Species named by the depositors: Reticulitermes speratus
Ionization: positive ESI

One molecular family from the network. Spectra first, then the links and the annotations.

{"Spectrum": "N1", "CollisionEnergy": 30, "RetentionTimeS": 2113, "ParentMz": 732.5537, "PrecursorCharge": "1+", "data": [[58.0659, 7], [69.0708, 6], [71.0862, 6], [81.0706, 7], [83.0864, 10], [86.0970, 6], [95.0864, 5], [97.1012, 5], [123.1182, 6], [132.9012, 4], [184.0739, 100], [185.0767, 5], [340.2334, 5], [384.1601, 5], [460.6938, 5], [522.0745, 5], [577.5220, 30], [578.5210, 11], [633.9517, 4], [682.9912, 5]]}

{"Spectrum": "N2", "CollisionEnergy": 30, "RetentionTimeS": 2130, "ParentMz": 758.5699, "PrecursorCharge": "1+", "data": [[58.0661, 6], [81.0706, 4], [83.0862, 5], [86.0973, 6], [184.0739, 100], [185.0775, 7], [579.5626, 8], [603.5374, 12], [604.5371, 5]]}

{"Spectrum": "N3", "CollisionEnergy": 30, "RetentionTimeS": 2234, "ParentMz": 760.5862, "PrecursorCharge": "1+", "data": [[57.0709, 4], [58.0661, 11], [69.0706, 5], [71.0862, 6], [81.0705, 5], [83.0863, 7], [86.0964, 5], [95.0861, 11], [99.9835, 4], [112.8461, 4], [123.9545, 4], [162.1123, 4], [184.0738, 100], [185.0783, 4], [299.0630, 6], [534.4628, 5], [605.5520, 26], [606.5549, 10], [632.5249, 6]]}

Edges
N3 - N1: 28.0325 (+C2H4)
N3 - N2: 2.0162 (+H2)

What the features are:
N3: Fragments are those of a phosphatidylcholine. Mass fits PC 34:1, C42H82NO8P, as [M+H]+.
N1: phosphatidylcholine; PC 32:1; C40H78NO8P; [M+H]+. Only the total of carbons and double bonds is known.
N2: Level 3: PC 34:2 | C42H80NO8P | [M+H]+.
